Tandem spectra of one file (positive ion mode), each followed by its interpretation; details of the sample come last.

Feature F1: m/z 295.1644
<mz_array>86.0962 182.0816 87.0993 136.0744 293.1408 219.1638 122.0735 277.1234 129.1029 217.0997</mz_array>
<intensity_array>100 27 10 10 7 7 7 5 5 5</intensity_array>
<ion>"C5H12N+" "C9H12NO3+ loss of C6H11NO" "" "C8H10NO+ loss of C7H13NO3" "" "" "" "" "C6H13N2O+ loss of C9H10O3" ""</ion>
Call: Likely formula C15H22N2O4 ([M+H]+, ion C15H23N2O4+). Retention 0.9 min.
Structure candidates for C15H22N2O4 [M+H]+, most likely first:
- H-Leu-Tyr-OH, CC(C)CC(N)C(=O)NC(Cc1ccc(O)cc1)C(=O)O: 0.19
- Ile-Tyr, CCC(C)C(N)C(=O)NC(Cc1ccc(O)cc1)C(=O)O: 0.08
- something else: 0.73

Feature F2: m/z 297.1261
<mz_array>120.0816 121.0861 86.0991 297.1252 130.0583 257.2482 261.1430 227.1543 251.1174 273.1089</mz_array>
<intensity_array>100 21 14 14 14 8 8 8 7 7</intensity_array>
<ion>"C8H10N+ loss of C6H11NO3S" "" "" "C14H21N2O3S+ precursor" "" "" "" "" "" ""</ion>
Call: Likely formula C14H20N2O3S ([M+H]+, ion C14H21N2O3S+). Likely class: Carboxylic acids and derivatives. Retention 2.0 min.
Structure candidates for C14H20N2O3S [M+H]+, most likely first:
- H-Phe-Met-OH, CSCCC(NC(=O)C(N)Cc1ccccc1)C(=O)O: 0.14
- something else: 0.86

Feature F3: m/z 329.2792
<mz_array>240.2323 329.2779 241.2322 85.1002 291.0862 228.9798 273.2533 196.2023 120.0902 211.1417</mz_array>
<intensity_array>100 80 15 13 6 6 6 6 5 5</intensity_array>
<ion>"C15H30NO+ loss of C3H7NO2" "C18H37N2O3+ precursor" "" "C6H13+" "" "" "C15H33N2O2+ loss of C3H4O" "" "" ""</ion>
Call: Ion formula C18H37N2O3+; adduct and structure open. Retention 3.3 min.
Structure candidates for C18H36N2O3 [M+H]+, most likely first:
- [3-(dodecanoylamino)propyl-dimethylazaniumyl]formate, CCCCCCCCCCCC(=O)NCCC[N+](C)(C)C(=O)[O-]: 0.18
- something else: 0.82

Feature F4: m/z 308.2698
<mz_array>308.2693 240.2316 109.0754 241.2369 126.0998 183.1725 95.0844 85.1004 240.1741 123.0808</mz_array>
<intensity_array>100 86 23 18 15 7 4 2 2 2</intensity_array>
<ion>"C18H34N3O+ precursor" "C15H30NO+ loss of C3H4N2" "C6H9N2+ loss of C12H25NO" "" "" "" "C7H11+" "" "" ""</ion>
Call: Likely formula C18H33N3O ([M+H]+, ion C18H34N3O+). Retention 4.9 min.
Structure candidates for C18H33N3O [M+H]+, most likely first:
- CCCCCCCCCCCC(=O)NCCCn1cccn1 (in silico): 0.15
- N-(3-imidazol-1-ylpropyl)dodecanamide, CCCCCCCCCCCC(=O)NCCCn1ccnc1: 0.03
- something else: 0.82

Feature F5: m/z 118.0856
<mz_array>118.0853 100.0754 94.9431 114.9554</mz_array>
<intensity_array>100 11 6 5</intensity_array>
<ion>"C5H12NO2+ precursor" "C5H10NO+ loss of H2O" "" ""</ion>
Call: Ion formula C5H12NO2+; adduct and structure open. Retention 9.8 min.

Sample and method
Study organism: Homo sapiens
Instrument: maXis
Study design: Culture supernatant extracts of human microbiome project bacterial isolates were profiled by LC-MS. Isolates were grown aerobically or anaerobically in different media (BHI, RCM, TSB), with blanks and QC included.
Sample metadata: material: culture supernatant; extract: SPE, 100% methanol elution; medium: tryptic soy broth; setting: anaerobic; method: C18 reverse phase, positive ESI, maXis Impact HD; strain: Fusobacterium nucleatum CTI-01
Data set: HMP cultures full set
